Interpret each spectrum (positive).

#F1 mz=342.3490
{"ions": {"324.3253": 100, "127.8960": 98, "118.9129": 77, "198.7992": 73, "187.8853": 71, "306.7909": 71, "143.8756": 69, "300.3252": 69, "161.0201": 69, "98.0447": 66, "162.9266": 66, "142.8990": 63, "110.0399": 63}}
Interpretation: Unknown. Retention 11.1 min.

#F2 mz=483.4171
{"ions": {"483.4170": [100, "C28H55N2O4+ precursor"], "255.2075": [75, "C14H27N2O2+"], "269.2484": [39, "C17H33O2+"], "356.3169": [33, "C21H42NO3+"], "197.1655": [30, "C11H21N2O+"], "144.1024": [12, "C7H14NO2+"], "273.2184": [12, "C14H29N2O3+"], "128.1074": [11, "C7H14NO+"], "465.4069": [6, "C28H53N2O3+ loss of H2O"], "115.0870": [4, "C5H11N2O+"], "133.0870": 3, "146.1186": [3, "C7H16NO2+"], "177.1129": 2, "100.1125": 2}}
Interpretation: The ion is C28H55N2O4+. Confidence 0.95. Retention 11.4 min.

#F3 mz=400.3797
{"ions": {"134.1181": [100, "C6H16NO2+"], "116.1074": [69, "C6H14NO+"], "382.3694": [65, "C24H48NO2+ loss of H2O"], "400.3802": [39, "C24H50NO3+ precursor"], "98.0968": [21, "C6H12N+"], "325.3114": [12, "C21H41O2+ loss of C3H9NO"], "311.2974": 2}}
Interpretation: Ion C24H50NO3+, likely [M+H]+ of C24H49NO3; structure open. Class: Fatty Acyls. Confidence 0.99. Retention 11.6 min.
Possible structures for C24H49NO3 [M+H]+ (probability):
- N,N-bis(2-hydroxypropyl)octadecanamide, CCCCCCCCCCCCCCCCCC(=O)N(CC(C)O)CC(C)O (0.23)
- other (0.77)

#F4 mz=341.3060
{"ions": {"341.3061": [100, "C21H41O3+ precursor"], "285.2797": [10, "C18H37O2+ loss of C3H4O"], "95.0857": [9, "C7H11+"], "109.1015": [6, "C8H13+"], "97.1013": [5, "C7H13+"], "123.1170": [3, "C9H15+"], "267.2690": [3, "C18H35O+ loss of C3H6O2"], "111.1171": [3, "C8H15+"], "103.0754": [2, "C5H11O2+"], "137.1326": [2, "C10H17+"], "102.0912": 1}}
Interpretation: The ion is C21H41O3+. Confidence 1.00. Retention 11.9 min.

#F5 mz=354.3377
{"ions": {"336.3276": [100, "C22H42NO+ loss of H2O"], "267.1013": 37, "294.2569": 8, "175.1816": 5, "280.1146": 5, "269.0808": 4, "297.2190": 4, "302.3325": 4, "344.8981": 3, "228.1981": 3, "311.2801": 3}}
Interpretation: The ion is C22H44NO2+. Confidence 0.97. Retention 12.0 min.

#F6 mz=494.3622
{"ions": {"322.3478": [100, "C22H44N+"], "340.3581": [34, "C22H46NO+"], "494.3618": [22, "C25H53NO6P+ precursor"], "476.3497": 16, "420.3261": [11, "C22H47NO4P+ loss of C3H6O2"], "155.0110": 4}}
Interpretation: [M+H]+ of LPE O-20:1, C25H52NO6P. Confidence 0.91. Retention 12.6 min.

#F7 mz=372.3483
{"ions": {"372.3485": [100, "C22H46NO3+ precursor"], "312.3273": [15, "C20H42NO+ loss of C2H4O2"], "354.3382": [2, "C22H44NO2+ loss of H2O"], "324.3293": 2, "286.3123": [1, "C18H40NO+ loss of C4H6O2"], "134.1182": [1, "C6H16NO2+"], "92.9165": 1, "129.0533": 1, "106.0869": [1, "C4H12NO2+"], "90.0836": 1}}
Interpretation: The ion is C22H46NO3+. Confidence 1.00. Retention 12.6 min.
Possible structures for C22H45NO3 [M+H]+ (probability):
- N,N-bis(2-hydroxyethyl)octadec-9-en-1-amine oxide, CCCCCCCCC=CCCCCCCCC[N+]([O-])(CCO)CCO (0.24)
- other (0.76)

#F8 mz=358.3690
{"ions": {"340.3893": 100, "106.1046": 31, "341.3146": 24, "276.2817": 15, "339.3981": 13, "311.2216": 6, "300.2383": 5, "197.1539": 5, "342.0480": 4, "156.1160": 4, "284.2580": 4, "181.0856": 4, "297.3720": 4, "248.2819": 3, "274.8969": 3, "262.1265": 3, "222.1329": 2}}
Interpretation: Unassigned. Retention 13.1 min.

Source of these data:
Organism or sample type: Homo sapiens
MS platform: LTQ Orbitrap Velos
Treatment: viral protein M plasmid
Material: cells
Strain: HEK293T
Time: 48 h
Dataset: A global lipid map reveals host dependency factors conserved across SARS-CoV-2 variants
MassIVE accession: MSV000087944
